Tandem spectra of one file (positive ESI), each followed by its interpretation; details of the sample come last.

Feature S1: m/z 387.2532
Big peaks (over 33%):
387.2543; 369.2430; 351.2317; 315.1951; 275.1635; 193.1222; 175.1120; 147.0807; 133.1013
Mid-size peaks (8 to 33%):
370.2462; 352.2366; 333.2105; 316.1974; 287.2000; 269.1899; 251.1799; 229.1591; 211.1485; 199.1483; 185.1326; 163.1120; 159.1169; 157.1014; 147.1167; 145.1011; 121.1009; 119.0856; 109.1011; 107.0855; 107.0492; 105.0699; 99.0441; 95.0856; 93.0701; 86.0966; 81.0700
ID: Level 4: C24H35O4+. It comes off at 3.1 min.
Annotated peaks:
  81.0700: C6H9+
  93.0701: C7H9+
  95.0856: C7H11+
  99.0441: C5H7O2+
  105.0699: C8H9+
  107.0492: C7H7O+
  107.0855: C8H11+
  109.1011: C8H13+
  119.0856: C9H11+
  121.1009: C9H13+
  133.1013: C10H13+
  145.1011: C11H13+
  147.0807: C10H11O+
  147.1167: C11H15+
  157.1014: C12H13+
  159.1169: C12H15+
  163.1120: C11H15O+
  175.1120: C12H15O+
  185.1326: C14H17+
  193.1222: C12H17O2+ (loss of C12H18O2)
  199.1483: C15H19+ (loss of C9H16O4)
  211.1485: C16H19+ (loss of C8H16O4)
  229.1591: C16H21O+ (loss of C8H14O3)
  251.1799: C19H23+ (loss of C5H12O4)
  269.1899: C19H25O+ (loss of C5H10O3)
  275.1635: C17H23O3+ (loss of C7H12O)
  287.2000: C19H27O2+ (loss of C5H8O2)
  315.1951: C20H27O3+ (loss of C4H8O)
  351.2317: C24H31O2+ (loss of 2 H2O)
  369.2430: C24H33O3+ (loss of H2O)
  387.2543: C24H35O4+ (precursor)

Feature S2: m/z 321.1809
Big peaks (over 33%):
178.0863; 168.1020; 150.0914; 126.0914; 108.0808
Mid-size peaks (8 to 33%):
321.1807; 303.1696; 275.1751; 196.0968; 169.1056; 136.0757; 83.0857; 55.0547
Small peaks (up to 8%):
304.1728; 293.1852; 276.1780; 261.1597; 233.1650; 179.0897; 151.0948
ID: Likely formula C17H24N2O4 ([M+H]+, ion C17H25N2O4+). (p = 0.92). It comes off at 3.1 min.
Annotated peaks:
  55.0547: C4H7+
  83.0857: C6H11+
  108.0808: C7H10N+
  126.0914: C7H12NO+ (loss of C10H13NO3)
  136.0757: C8H10NO+ (loss of C9H15NO3)
  150.0914: C9H12NO+ (loss of C8H13NO3)
  168.1020: C9H14NO2+ (loss of C8H11NO2)
  178.0863: C10H12NO2+ (loss of C7H13NO2)
  196.0968: C10H14NO3+ (loss of C7H11NO)
  233.1650: C14H21N2O+ (loss of C3H4O3)
  261.1597: C15H21N2O2+ (loss of C2H4O2)
  275.1751: C16H23N2O2+ (loss of CH2O2)
  293.1852: C16H25N2O3+ (loss of CO)
  303.1696: C17H23N2O3+ (loss of H2O)
  321.1807: C17H25N2O4+ (precursor)

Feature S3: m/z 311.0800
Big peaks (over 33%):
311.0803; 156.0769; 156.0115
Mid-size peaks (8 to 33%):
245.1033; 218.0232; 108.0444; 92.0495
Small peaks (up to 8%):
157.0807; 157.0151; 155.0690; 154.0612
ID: Putatively Sulfadimethoxine (C12H14N4O4S, [M+H]+): COc1cc(NS(=O)(=O)c2ccc(N)cc2)nc(OC)n1 Alternative with the same formula: Sulfadoxine (COc1ncnc(NS(=O)(=O)c2ccc(N)cc2)c1OC). It comes off at 3.1 min.
Annotated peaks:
  92.0495: C6H6N+
  108.0444: C6H6NO+
  154.0612: C6H8N3O2+ (loss of C6H7NO2S)
  156.0115: C6H6NO2S+ (loss of C6H9N3O2)
  156.0769: C6H10N3O2+ (loss of C6H5NO2S)
  218.0232: C6H8N3O4S+ (loss of C6H7N)
  245.1033: C12H13N4O2+ (loss of H2O2S)
  311.0803: C12H15N4O4S+ (precursor)

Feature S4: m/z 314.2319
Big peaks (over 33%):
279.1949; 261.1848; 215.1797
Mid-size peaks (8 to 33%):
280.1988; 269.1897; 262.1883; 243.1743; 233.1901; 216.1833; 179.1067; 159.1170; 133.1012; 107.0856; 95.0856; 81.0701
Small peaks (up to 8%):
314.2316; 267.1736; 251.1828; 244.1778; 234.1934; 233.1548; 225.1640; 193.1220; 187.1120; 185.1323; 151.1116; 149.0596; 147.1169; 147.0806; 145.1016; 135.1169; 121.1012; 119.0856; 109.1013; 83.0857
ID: Composition C17H32NO4+; not identified further. (p = 0.92). It comes off at 3.2 min.
Annotated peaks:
  81.0701: C6H9+
  83.0857: C6H11+
  95.0856: C7H11+
  107.0856: C8H11+
  109.1013: C8H13+
  119.0856: C9H11+ (loss of C8H21NO4)
  121.1012: C9H13+ (loss of C8H19NO4)
  133.1012: C10H13+ (loss of C7H19NO4)
  135.1169: C10H15+ (loss of C7H17NO4)
  145.1016: C11H13+ (loss of C6H19NO4)
  147.0806: C10H11O+ (loss of C7H21NO3)
  147.1169: C11H15+ (loss of C6H17NO4)
  149.0596: C9H9O2+ (loss of C8H23NO2)
  151.1116: C10H15O+ (loss of C7H17NO3)
  159.1170: C12H15+ (loss of C5H17NO4)
  185.1323: C14H17+ (loss of C3H15NO4)
  215.1797: C16H23+ (loss of CH9NO4)
  225.1640: C17H21+ (loss of H11NO4)
  233.1548: C15H21O2+ (loss of C2H11NO2)
  233.1901: C16H25O+ (loss of CH7NO3)
  243.1743: C17H23O+ (loss of H9NO3)
  261.1848: C17H25O2+ (loss of 2 H2O + NH3)
  279.1949: C17H27O3+ (loss of H2O + NH3)
  314.2316: C17H32NO4+ (precursor)

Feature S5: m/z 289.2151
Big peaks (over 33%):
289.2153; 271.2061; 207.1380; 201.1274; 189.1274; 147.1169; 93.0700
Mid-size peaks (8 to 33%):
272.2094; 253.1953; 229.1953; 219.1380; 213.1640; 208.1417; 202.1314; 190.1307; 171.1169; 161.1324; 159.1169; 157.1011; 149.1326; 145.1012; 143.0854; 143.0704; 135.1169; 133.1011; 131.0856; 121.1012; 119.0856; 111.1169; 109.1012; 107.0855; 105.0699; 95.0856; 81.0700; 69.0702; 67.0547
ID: Composition C19H29O2+; not identified further. (p = 1.00). It comes off at 3.3 min.
Annotated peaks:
  67.0547: C5H7+
  69.0702: C5H9+
  81.0700: C6H9+
  93.0700: C7H9+ (loss of C12H20O2)
  95.0856: C7H11+ (loss of C12H18O2)
  105.0699: C8H9+ (loss of C11H20O2)
  107.0855: C8H11+ (loss of C11H18O2)
  109.1012: C8H13+ (loss of C11H16O2)
  111.1169: C8H15+ (loss of C11H14O2)
  119.0856: C9H11+ (loss of C10H18O2)
  121.1012: C9H13+ (loss of C10H16O2)
  131.0856: C10H11+ (loss of C9H18O2)
  133.1011: C10H13+ (loss of C9H16O2)
  135.1169: C10H15+ (loss of C9H14O2)
  143.0854: C11H11+ (loss of C8H18O2)
  145.1012: C11H13+ (loss of C8H16O2)
  147.1169: C11H15+ (loss of C8H14O2)
  149.1326: C11H17+ (loss of C8H12O2)
  157.1011: C12H13+ (loss of C7H16O2)
  159.1169: C12H15+ (loss of C7H14O2)
  161.1324: C12H17+ (loss of C7H12O2)
  171.1169: C13H15+ (loss of C6H14O2)
  189.1274: C13H17O+ (loss of C6H12O)
  201.1274: C14H17O+ (loss of C5H12O)
  207.1380: C13H19O2+ (loss of C6H10)
  213.1640: C16H21+ (loss of C3H8O2)
  219.1380: C14H19O2+ (loss of C5H10)
  229.1953: C17H25+ (loss of C2H4O2)
  253.1953: C19H25+ (loss of 2 H2O)
  271.2061: C19H27O+ (loss of H2O)
  289.2153: C19H29O2+ (precursor)

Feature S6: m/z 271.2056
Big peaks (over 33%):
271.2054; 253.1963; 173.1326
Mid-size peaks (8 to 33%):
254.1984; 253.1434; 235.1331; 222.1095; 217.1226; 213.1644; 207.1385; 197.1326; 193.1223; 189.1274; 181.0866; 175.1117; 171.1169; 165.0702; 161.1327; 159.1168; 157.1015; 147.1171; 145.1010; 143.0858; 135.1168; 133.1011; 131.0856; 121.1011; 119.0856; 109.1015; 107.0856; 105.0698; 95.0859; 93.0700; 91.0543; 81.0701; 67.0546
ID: Composition C19H27O+; not identified further. (p = 1.00). It comes off at 3.2 min.
Annotated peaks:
  67.0546: C5H7+
  81.0701: C6H9+ (loss of C13H18O)
  91.0543: C7H7+ (loss of C12H20O)
  93.0700: C7H9+ (loss of C12H18O)
  95.0859: C7H11+ (loss of C12H16O)
  105.0698: C8H9+ (loss of C11H18O)
  107.0856: C8H11+ (loss of C11H16O)
  109.1015: C8H13+ (loss of C11H14O)
  119.0856: C9H11+ (loss of C10H16O)
  121.1011: C9H13+ (loss of C10H14O)
  131.0856: C10H11+ (loss of C9H16O)
  133.1011: C10H13+ (loss of C9H14O)
  135.1168: C10H15+ (loss of C9H12O)
  143.0858: C11H11+ (loss of C8H16O)
  145.1010: C11H13+ (loss of C8H14O)
  147.1171: C11H15+ (loss of C8H12O)
  157.1015: C12H13+ (loss of C7H14O)
  159.1168: C12H15+ (loss of C7H12O)
  161.1327: C12H17+ (loss of C7H10O)
  171.1169: C13H15+ (loss of C6H12O)
  173.1326: C13H17+ (loss of C6H10O)
  175.1117: C12H15O+ (loss of C7H12)
  189.1274: C13H17O+ (loss of C6H10)
  197.1326: C15H17+ (loss of C4H10O)
  213.1644: C16H21+ (loss of C3H6O)
  253.1963: C19H25+ (loss of H2O)
  271.2054: C19H27O+ (precursor)

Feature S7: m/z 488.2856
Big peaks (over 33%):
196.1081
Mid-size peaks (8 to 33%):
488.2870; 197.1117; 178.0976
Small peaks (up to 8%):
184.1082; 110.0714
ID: Unknown. It comes off at 3.1 min.

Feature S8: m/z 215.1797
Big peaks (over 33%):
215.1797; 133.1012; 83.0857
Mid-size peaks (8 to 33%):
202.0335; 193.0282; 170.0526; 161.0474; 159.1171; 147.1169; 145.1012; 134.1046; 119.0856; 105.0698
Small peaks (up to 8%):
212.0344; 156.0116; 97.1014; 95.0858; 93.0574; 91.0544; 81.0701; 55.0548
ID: Composition C16H23+; not identified further. (p = 1.00). It comes off at 3.1 min.
Annotated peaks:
  55.0548: C4H7+ (loss of C12H16)
  81.0701: C6H9+ (loss of C10H14)
  83.0857: C6H11+ (loss of C10H12)
  91.0544: C7H7+ (loss of C9H16)
  95.0858: C7H11+ (loss of C9H12)
  97.1014: C7H13+ (loss of C9H10)
  105.0698: C8H9+ (loss of C8H14)
  119.0856: C9H11+ (loss of C7H12)
  133.1012: C10H13+ (loss of C6H10)
  145.1012: C11H13+ (loss of C5H10)
  147.1169: C11H15+ (loss of C5H8)
  159.1171: C12H15+ (loss of C4H8)
  215.1797: C16H23+ (precursor)

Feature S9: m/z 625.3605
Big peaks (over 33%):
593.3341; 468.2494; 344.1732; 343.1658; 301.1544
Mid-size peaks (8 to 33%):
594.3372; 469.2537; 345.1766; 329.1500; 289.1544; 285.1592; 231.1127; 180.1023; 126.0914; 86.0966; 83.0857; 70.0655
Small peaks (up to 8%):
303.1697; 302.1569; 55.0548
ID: Likely formula C34H48N4O7 ([M+H]+, ion C34H49N4O7+). Class: Tetrapyrroles and derivatives. (p = 0.97). It comes off at 3.2 min.
Annotated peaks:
  55.0548: C4H7+
  70.0655: C4H8N+
  83.0857: C6H11+
  86.0966: C5H12N+
  126.0914: C7H12NO+
  180.1023: C10H14NO2+
  231.1127: C13H15N2O2+
  285.1592: C17H21N2O2+
  289.1544: C16H21N2O3+
  301.1544: C17H21N2O3+
  303.1697: C17H23N2O3+
  329.1500: C18H21N2O4+
  343.1658: C19H23N2O4+
  344.1732: C19H24N2O4+•
  468.2494: C26H34N3O5+ (loss of C8H15NO2)
  593.3341: C33H45N4O6+ (loss of CH4O)

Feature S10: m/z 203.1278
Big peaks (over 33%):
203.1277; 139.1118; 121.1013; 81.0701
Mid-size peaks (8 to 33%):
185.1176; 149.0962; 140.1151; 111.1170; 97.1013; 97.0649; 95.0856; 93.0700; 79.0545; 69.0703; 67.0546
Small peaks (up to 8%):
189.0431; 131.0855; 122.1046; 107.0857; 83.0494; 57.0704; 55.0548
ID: Sebacic acid, C10H18O4, [M+H]+, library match (level 2). SMILES O=C(O)CCCCCCCCC(=O)O Stereochemistry is not determined. It comes off at 3.2 min.
Annotated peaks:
  55.0548: C4H7+ (loss of C6H12O4)
  67.0546: C5H7+ (loss of C5H12O4)
  69.0703: C5H9+ (loss of C5H10O4)
  79.0545: C6H7+ (loss of C4H12O4)
  81.0701: C6H9+ (loss of C4H10O4)
  83.0494: C5H7O+ (loss of C5H12O3)
  93.0700: C7H9+ (loss of C3H10O4)
  95.0856: C7H11+ (loss of C3H8O4)
  97.0649: C6H9O+ (loss of C4H10O3)
  97.1013: C7H13+ (loss of C3H6O4)
  107.0857: C8H11+ (loss of C2H8O4)
  111.1170: C8H15+ (loss of C2H4O4)
  121.1013: C9H13+ (loss of CH6O4)
  131.0855: C10H11+ (loss of H8O4)
  139.1118: C9H15O+ (loss of CH2O2 + H2O)
  149.0962: C10H13O+ (loss of 3 H2O)
  203.1277: C10H19O4+ (precursor)

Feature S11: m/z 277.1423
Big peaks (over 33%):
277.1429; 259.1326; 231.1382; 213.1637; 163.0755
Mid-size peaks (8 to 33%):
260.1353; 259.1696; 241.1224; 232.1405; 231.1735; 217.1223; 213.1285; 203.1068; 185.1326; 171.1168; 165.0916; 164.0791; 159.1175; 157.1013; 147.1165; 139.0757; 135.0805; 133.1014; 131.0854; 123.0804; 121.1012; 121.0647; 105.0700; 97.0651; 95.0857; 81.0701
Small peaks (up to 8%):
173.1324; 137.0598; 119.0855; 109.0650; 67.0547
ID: Composition C16H21O4+; not identified further. (p = 1.00). It comes off at 3.1 min.
Annotated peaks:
  67.0547: C5H7+
  81.0701: C6H9+ (loss of C10H12O4)
  95.0857: C7H11+ (loss of C9H10O4)
  97.0651: C6H9O+ (loss of C10H12O3)
  105.0700: C8H9+ (loss of C8H12O4)
  109.0650: C7H9O+ (loss of C9H12O3)
  119.0855: C9H11+ (loss of C7H10O4)
  121.0647: C8H9O+ (loss of C8H12O3)
  121.1012: C9H13+ (loss of C7H8O4)
  123.0804: C8H11O+ (loss of C8H10O3)
  131.0854: C10H11+ (loss of C6H10O4)
  133.1014: C10H13+ (loss of C6H8O4)
  135.0805: C9H11O+ (loss of C7H10O3)
  137.0598: C8H9O2+ (loss of C8H12O2)
  139.0757: C8H11O2+ (loss of C8H10O2)
  147.1165: C11H15+ (loss of C5H6O4)
  157.1013: C12H13+ (loss of C4H8O4)
  159.1175: C12H15+ (loss of C4H6O4)
  163.0755: C10H11O2+ (loss of C6H10O2)
  165.0916: C10H13O2+ (loss of C6H8O2)
  171.1168: C13H15+ (loss of C3H6O4)
  173.1324: C13H17+ (loss of C3H4O4)
  185.1326: C14H17+ (loss of C2H4O4)
  203.1068: C13H15O2+ (loss of C3H6O2)
  213.1285: C15H17O+ (loss of CH2O2 + H2O)
  217.1223: C14H17O2+ (loss of C2H4O2)
  231.1382: C15H19O2+ (loss of CH2O2)
  241.1224: C16H17O2+ (loss of 2 H2O)
  259.1326: C16H19O3+ (loss of H2O)
  277.1429: C16H21O4+ (precursor)
Chance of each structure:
  0.36 CC(=CCC1=C(C)C(=O)C(C)=C(C)C1=O)CCC(=O)O as [M+H]+
  0.12 CC1=C(C)C(=O)C(CCC2(C)CCC(=O)O2)=C(C)C1=O as [M+H]+
  0.07 Tocopheronic acid, CC1=C(C)C(=O)C(CCC(C)(O)CCC(=O)O)=C(C)C1=O as [M+H-H2O]+
  0.45 not listed

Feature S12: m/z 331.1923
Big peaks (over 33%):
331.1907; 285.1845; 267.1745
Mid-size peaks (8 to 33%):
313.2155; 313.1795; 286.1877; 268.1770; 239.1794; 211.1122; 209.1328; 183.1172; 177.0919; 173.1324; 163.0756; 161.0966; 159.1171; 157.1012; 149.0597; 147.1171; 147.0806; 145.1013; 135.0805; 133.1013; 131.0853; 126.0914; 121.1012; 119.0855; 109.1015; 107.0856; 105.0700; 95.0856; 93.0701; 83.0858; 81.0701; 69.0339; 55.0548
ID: Composition C20H27O4+; not identified further. (p = 1.00). It comes off at 3.3 min.
Annotated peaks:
  55.0548: C4H7+
  69.0339: C4H5O+
  81.0701: C6H9+
  83.0858: C6H11+
  93.0701: C7H9+
  95.0856: C7H11+
  105.0700: C8H9+
  107.0856: C8H11+
  109.1015: C8H13+
  119.0855: C9H11+
  121.1012: C9H13+
  131.0853: C10H11+
  133.1013: C10H13+ (loss of C10H14O4)
  135.0805: C9H11O+ (loss of C11H16O3)
  145.1013: C11H13+ (loss of C9H14O4)
  147.0806: C10H11O+ (loss of C10H16O3)
  147.1171: C11H15+ (loss of C9H12O4)
  149.0597: C9H9O2+ (loss of C11H18O2)
  157.1012: C12H13+ (loss of C8H14O4)
  159.1171: C12H15+ (loss of C8H12O4)
  161.0966: C11H13O+ (loss of C9H14O3)
  163.0756: C10H11O2+ (loss of C10H16O2)
  173.1324: C13H17+ (loss of C7H10O4)
  177.0919: C11H13O2+ (loss of C9H14O2)
  183.1172: C14H15+ (loss of C6H12O4)
  209.1328: C16H17+ (loss of C4H10O4)
  211.1122: C15H15O+ (loss of C5H12O3)
  239.1794: C18H23+ (loss of C2H4O4)
  267.1745: C19H23O+ (loss of CH2O2 + H2O)
  285.1845: C19H25O2+ (loss of CH2O2)
  313.1795: C20H25O3+ (loss of H2O)
  331.1907: C20H27O4+ (precursor)

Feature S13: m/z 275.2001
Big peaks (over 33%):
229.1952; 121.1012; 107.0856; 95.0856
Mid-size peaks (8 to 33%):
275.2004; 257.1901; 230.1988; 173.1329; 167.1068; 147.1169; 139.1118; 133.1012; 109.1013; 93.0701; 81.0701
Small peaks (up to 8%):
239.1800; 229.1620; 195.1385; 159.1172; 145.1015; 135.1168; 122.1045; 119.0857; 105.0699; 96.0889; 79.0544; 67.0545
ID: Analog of 7-ethenyl-1,4a,7-trimethyl-3,4,4b,5,6,9,10,10a-octahydro-2H-phenanthrene-1-carboxylic acid (C=CC1(C)C=C2CCC3C(C)(C(=O)O)CCCC3(C)C2CC1); mass difference -28.0313, -C2H4. Formula C18H26O2, [M+H]+. The formula is firmer than the structure. It comes off at 3.0 min.
Annotated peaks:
  67.0545: C5H7+
  79.0544: C6H7+ (loss of C12H20O2)
  81.0701: C6H9+ (loss of C12H18O2)
  93.0701: C7H9+ (loss of C11H18O2)
  95.0856: C7H11+ (loss of C11H16O2)
  105.0699: C8H9+ (loss of C10H18O2)
  107.0856: C8H11+ (loss of C10H16O2)
  109.1013: C8H13+ (loss of C10H14O2)
  119.0857: C9H11+ (loss of C9H16O2)
  121.1012: C9H13+ (loss of C9H14O2)
  133.1012: C10H13+ (loss of C8H14O2)
  135.1168: C10H15+ (loss of C8H12O2)
  139.1118: C9H15O+ (loss of C9H12O)
  145.1015: C11H13+ (loss of C7H14O2)
  147.1169: C11H15+ (loss of C7H12O2)
  159.1172: C12H15+ (loss of C6H12O2)
  167.1068: C10H15O2+ (loss of C8H12)
  173.1329: C13H17+ (loss of C5H10O2)
  229.1952: C17H25+ (loss of CH2O2)
  239.1800: C18H23+ (loss of 2 H2O)
  257.1901: C18H25O+ (loss of H2O)
  275.2004: C18H27O2+ (precursor)

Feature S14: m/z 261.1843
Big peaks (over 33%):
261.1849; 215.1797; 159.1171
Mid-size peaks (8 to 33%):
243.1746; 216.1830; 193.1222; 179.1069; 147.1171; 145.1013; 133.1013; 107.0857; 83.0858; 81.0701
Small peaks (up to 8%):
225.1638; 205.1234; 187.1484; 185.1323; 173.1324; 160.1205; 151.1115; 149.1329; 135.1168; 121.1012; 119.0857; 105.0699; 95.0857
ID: Composition C17H25O2+; not identified further. (p = 1.00). It comes off at 3.2 min.
Annotated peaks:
  81.0701: C6H9+ (loss of C11H16O2)
  83.0858: C6H11+ (loss of C11H14O2)
  95.0857: C7H11+ (loss of C10H14O2)
  105.0699: C8H9+ (loss of C9H16O2)
  107.0857: C8H11+ (loss of C9H14O2)
  119.0857: C9H11+ (loss of C8H14O2)
  121.1012: C9H13+ (loss of C8H12O2)
  133.1013: C10H13+ (loss of C7H12O2)
  135.1168: C10H15+ (loss of C7H10O2)
  145.1013: C11H13+ (loss of C6H12O2)
  147.1171: C11H15+ (loss of C6H10O2)
  149.1329: C11H17+ (loss of C6H8O2)
  151.1115: C10H15O+ (loss of C7H10O)
  159.1171: C12H15+ (loss of C5H10O2)
  173.1324: C13H17+ (loss of C4H8O2)
  179.1069: C11H15O2+ (loss of C6H10)
  185.1323: C14H17+ (loss of C3H8O2)
  187.1484: C14H19+ (loss of C3H6O2)
  193.1222: C12H17O2+ (loss of C5H8)
  205.1234: C13H17O2+ (loss of C4H8)
  215.1797: C16H23+ (loss of CH2O2)
  225.1638: C17H21+ (loss of 2 H2O)
  243.1746: C17H23O+ (loss of H2O)
  261.1849: C17H25O2+ (precursor)

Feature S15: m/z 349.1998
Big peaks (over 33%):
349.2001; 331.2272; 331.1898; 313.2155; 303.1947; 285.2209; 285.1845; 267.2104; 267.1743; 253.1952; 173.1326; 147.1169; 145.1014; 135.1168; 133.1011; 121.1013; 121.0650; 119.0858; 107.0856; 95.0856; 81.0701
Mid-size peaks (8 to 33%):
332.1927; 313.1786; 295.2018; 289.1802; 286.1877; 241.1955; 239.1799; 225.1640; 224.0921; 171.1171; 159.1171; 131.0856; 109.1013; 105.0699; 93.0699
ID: Composition C20H29O5+; not identified further. (p = 1.00). It comes off at 3.1 min.
Annotated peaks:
  81.0701: C6H9+
  93.0699: C7H9+
  95.0856: C7H11+
  105.0699: C8H9+
  107.0856: C8H11+
  109.1013: C8H13+
  119.0858: C9H11+
  121.0650: C8H9O+
  121.1013: C9H13+
  131.0856: C10H11+
  133.1011: C10H13+
  135.1168: C10H15+
  145.1014: C11H13+
  147.1169: C11H15+
  159.1171: C12H15+ (loss of C8H14O5)
  171.1171: C13H15+ (loss of C7H14O5)
  173.1326: C13H17+ (loss of C7H12O5)
  225.1640: C17H21+ (loss of C3H8O5)
  239.1799: C18H23+ (loss of C2H6O5)
  241.1955: C18H25+ (loss of C2H4O5)
  253.1952: C19H25+ (loss of CH4O5)
  267.1743: C19H23O+ (loss of CH6O4)
  285.1845: C19H25O2+ (loss of CH2O2 + H2O)
  289.1802: C18H25O3+ (loss of C2H4O2)
  303.1947: C19H27O3+ (loss of CH2O2)
  313.1786: C20H25O3+ (loss of 2 H2O)
  331.1898: C20H27O4+ (loss of H2O)
  349.2001: C20H29O5+ (precursor)

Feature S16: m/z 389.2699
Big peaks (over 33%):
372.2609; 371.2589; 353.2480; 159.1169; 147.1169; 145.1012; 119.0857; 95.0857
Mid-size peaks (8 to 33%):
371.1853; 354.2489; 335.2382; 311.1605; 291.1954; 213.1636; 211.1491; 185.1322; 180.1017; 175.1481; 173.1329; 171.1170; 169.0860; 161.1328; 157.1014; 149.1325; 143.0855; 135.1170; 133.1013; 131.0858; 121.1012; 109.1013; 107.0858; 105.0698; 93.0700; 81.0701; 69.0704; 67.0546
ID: Composition C24H37O4+; not identified further. Class: Steroids and steroid derivatives. (p = 1.00). It comes off at 3.3 min.
Annotated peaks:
  67.0546: C5H7+
  69.0704: C5H9+
  81.0701: C6H9+
  93.0700: C7H9+
  95.0857: C7H11+
  105.0698: C8H9+
  107.0858: C8H11+
  109.1013: C8H13+
  119.0857: C9H11+
  121.1012: C9H13+
  131.0858: C10H11+
  133.1013: C10H13+
  135.1170: C10H15+
  143.0855: C11H11+
  145.1012: C11H13+
  147.1169: C11H15+
  149.1325: C11H17+
  157.1014: C12H13+
  159.1169: C12H15+
  161.1328: C12H17+
  169.0860: C9H13O3+
  171.1170: C13H15+
  173.1329: C13H17+
  175.1481: C13H19+
  185.1322: C14H17+
  211.1491: C16H19+ (loss of C8H18O4)
  213.1636: C16H21+ (loss of C8H16O4)
  291.1954: C18H27O3+ (loss of C6H10O)
  335.2382: C24H31O+ (loss of 3 H2O)
  353.2480: C24H33O2+ (loss of 2 H2O)
  371.2589: C24H35O3+ (loss of H2O)

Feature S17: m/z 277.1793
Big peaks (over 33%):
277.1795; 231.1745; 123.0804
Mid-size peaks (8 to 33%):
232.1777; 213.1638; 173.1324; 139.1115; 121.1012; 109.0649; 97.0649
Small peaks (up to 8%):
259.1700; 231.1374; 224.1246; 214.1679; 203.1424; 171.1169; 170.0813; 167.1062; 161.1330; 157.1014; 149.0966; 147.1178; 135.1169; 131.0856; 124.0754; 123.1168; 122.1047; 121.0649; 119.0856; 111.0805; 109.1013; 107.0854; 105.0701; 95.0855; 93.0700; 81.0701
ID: Composition C17H25O3+; not identified further. (p = 1.00). It comes off at 3.2 min.
Annotated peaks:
  81.0701: C6H9+ (loss of C11H16O3)
  93.0700: C7H9+ (loss of C10H16O3)
  95.0855: C7H11+ (loss of C10H14O3)
  97.0649: C6H9O+ (loss of C11H16O2)
  105.0701: C8H9+ (loss of C9H16O3)
  107.0854: C8H11+ (loss of C9H14O3)
  109.0649: C7H9O+ (loss of C10H16O2)
  109.1013: C8H13+ (loss of C9H12O3)
  111.0805: C7H11O+ (loss of C10H14O2)
  119.0856: C9H11+ (loss of C8H14O3)
  121.0649: C8H9O+ (loss of C9H16O2)
  121.1012: C9H13+ (loss of C8H12O3)
  123.0804: C8H11O+ (loss of C9H14O2)
  123.1168: C9H15+ (loss of C8H10O3)
  131.0856: C10H11+ (loss of C7H14O3)
  135.1169: C10H15+ (loss of C7H10O3)
  139.1115: C9H15O+ (loss of C8H10O2)
  147.1178: C11H15+ (loss of C6H10O3)
  149.0966: C10H13O+ (loss of C7H12O2)
  157.1014: C12H13+ (loss of C5H12O3)
  161.1330: C12H17+ (loss of C5H8O3)
  167.1062: C10H15O2+ (loss of C7H10O)
  171.1169: C13H15+ (loss of C4H10O3)
  173.1324: C13H17+ (loss of C4H8O3)
  203.1424: C14H19O+ (loss of C3H6O2)
  213.1638: C16H21+ (loss of CH2O2 + H2O)
  231.1374: C15H19O2+ (loss of C2H6O)
  231.1745: C16H23O+ (loss of CH2O2)
  259.1700: C17H23O2+ (loss of H2O)
  277.1795: C17H25O3+ (precursor)

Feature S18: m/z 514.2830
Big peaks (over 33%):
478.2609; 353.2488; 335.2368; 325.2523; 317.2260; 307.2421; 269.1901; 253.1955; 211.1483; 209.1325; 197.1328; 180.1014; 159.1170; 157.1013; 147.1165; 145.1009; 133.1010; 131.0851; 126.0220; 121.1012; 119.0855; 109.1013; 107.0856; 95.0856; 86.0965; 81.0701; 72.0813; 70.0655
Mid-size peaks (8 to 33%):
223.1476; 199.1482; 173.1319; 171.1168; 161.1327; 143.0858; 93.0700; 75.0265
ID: Likely formula C26H43NO7S ([M+H]+, ion C26H44NO7S+). Class: Steroids and steroid derivatives. (p = 0.91). It comes off at 3.3 min.
Annotated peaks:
  70.0655: C4H8N+
  72.0813: C4H10N+
  75.0265: C3H7S+
  81.0701: C6H9+
  86.0965: C5H12N+
  93.0700: C7H9+
  95.0856: C7H11+
  107.0856: C8H11+
  109.1013: C8H13+
  119.0855: C9H11+
  121.1012: C9H13+
  126.0220: C2H8NO3S+
  131.0851: C10H11+
  133.1010: C10H13+
  143.0858: C11H11+
  145.1009: C11H13+
  147.1165: C11H15+
  157.1013: C12H13+
  159.1170: C12H15+
  161.1327: C12H17+
  171.1168: C13H15+
  173.1319: C13H17+
  180.1014: C10H14NO2+
  197.1328: C15H17+
  199.1482: C15H19+
  209.1325: C16H17+
  211.1483: C16H19+
  223.1476: C17H19+
  253.1955: C19H25+
  269.1901: C19H25O+
  307.2421: C23H31+
  317.2260: C24H29+ (loss of C2H15NO7S)
  325.2523: C23H33O+ (loss of C3H11NO6S)
  335.2368: C24H31O+ (loss of C2H13NO6S)
  353.2488: C24H33O2+ (loss of C2H11NO5S)
  478.2609: C26H40NO5S+ (loss of 2 H2O)
Chance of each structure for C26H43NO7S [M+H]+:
  0.18 CC(=CCC(=O)NCCS(=O)(=O)O)C1CCC2C3C(O)C(O)C4CC(O)CCC4(C)C3CCC12C (in silico)
  0.82 not listed

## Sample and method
Species: Rattus norvegicus
Mass spectrometer: Q Exactive
Material: feces
Project: ONR RatStudy
Repository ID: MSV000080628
